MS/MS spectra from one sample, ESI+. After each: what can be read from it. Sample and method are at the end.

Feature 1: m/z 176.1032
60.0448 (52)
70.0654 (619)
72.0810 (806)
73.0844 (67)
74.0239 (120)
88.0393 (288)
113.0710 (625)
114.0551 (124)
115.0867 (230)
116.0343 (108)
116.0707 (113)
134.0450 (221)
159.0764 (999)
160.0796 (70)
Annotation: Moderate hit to Citrulline, N=C(O)NCCCC(N)C(=O)O; C6H13N3O3 as [M+H]+. The formula is firmer than the structure. (Carboxylic acids and derivatives). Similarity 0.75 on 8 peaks. tR 17 s.
Annotated peaks: 159.0764 C6H11N2O3+ (loss of NH3); 116.0707 C5H10NO2+ (loss of CH4N2O); 115.0867 C5H11N2O+ (loss of CH3NO2); 114.0551 C5H8NO2+ (loss of CH6N2O); 113.0710 C5H9N2O+ (loss of CH5NO2); 70.0654 C4H8N+

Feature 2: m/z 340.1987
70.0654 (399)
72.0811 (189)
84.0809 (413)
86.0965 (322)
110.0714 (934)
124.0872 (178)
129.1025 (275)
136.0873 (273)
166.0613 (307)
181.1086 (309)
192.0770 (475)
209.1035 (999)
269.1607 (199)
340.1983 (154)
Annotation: Ion C15H26N5O4+, likely [M+H]+ of C15H25N5O4; structure open. Class: Polypeptides. tR 26 s.
Structure candidates for C15H25N5O4 [M+H]+, most likely first: CCC(C)C(NC(=O)C(Cc1cnc[nH]1)NC(=O)C(C)N)C(=O)O: 0.14; CC(C)CC(NC(=O)C(Cc1cnc[nH]1)NC(=O)C(C)N)C(=O)O: 0.13; something else: 0.73
Annotated peaks: 340.1983 C15H26N5O4+ (precursor); 269.1607 C12H21N4O3+ (loss of C3H5NO); 209.1035 C9H13N4O2+; 192.0770 C9H10N3O2+; 181.1086 C8H13N4O+; 166.0613 C7H8N3O2+; 136.0873 C7H10N3+; 129.1025 C6H13N2O+; 124.0872 C6H10N3+; 110.0714 C5H8N3+; 86.0965 C5H12N+; 84.0809 C5H10N+; 72.0811 C4H10N+; 70.0654 C4H8N+

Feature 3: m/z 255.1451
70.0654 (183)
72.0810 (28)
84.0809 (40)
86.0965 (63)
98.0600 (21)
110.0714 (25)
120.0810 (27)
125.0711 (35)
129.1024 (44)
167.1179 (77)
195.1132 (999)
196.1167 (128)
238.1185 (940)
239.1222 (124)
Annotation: Composition C11H19N4O3+; not identified further. tR 32 s.
Annotated peaks: 238.1185 C11H16N3O3+ (loss of NH3); 195.1132 C10H15N2O2+ (loss of CH4N2O); 167.1179 C9H15N2O+ (loss of C2H4N2O2); 129.1024 C6H13N2O+; 86.0965 C5H12N+; 70.0654 C4H8N+

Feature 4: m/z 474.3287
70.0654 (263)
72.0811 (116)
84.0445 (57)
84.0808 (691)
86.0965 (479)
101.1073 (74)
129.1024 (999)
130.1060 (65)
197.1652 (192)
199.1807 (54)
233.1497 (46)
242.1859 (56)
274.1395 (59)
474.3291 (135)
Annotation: Ion C22H44N5O6+, likely [M+H]+ of C22H43N5O6; structure open. tR 53 s.
Annotated peaks: 474.3291 C22H44N5O6+ (precursor); 274.1395 C11H20N3O5+; 242.1859 C12H24N3O2+; 233.1497 C10H21N2O4+; 199.1807 C11H23N2O+; 197.1652 C11H21N2O+; 129.1024 C6H13N2O+; 101.1073 C5H13N2+; 86.0965 C5H12N+; 84.0808 C5H10N+; 84.0445 C4H6NO+; 72.0811 C4H10N+; 70.0654 C4H8N+

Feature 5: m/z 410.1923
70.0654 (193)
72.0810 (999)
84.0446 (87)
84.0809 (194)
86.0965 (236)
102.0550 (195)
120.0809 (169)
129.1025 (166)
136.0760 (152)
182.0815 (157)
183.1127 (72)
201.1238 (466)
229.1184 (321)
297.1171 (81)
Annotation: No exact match. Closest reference: Glu-Val-Phe, CC(C)C(NC(=O)C(N)CCC(=O)O)C(=O)NC(Cc1ccccc1)C(=O)O ([M+H]+ 394.1973), shifted by +15.9949 (+O). Ion C19H28N3O7+, neutral C19H27N3O7. The formula is firmer than the structure. tR 90 s.
Annotated peaks: 229.1184 C10H17N2O4+; 201.1238 C9H17N2O3+; 183.1127 C9H15N2O2+; 182.0815 C9H12NO3+; 136.0760 C8H10NO+; 129.1025 C6H13N2O+; 120.0809 C8H10N+; 102.0550 C4H8NO2+; 86.0965 C5H12N+; 84.0809 C5H10N+; 84.0446 C4H6NO+; 72.0810 C4H10N+; 70.0654 C4H8N+

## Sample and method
Sample origin: Collinsella aerofaciens
Acquired on: Q Exactive
Preparation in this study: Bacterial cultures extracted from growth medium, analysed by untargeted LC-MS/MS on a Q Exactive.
Treatment: bile acids added
Material: bacterial culture
Strain: G000169035 | Collinsella aerofaciens ATCC 25986
Time: 72 h
Dataset: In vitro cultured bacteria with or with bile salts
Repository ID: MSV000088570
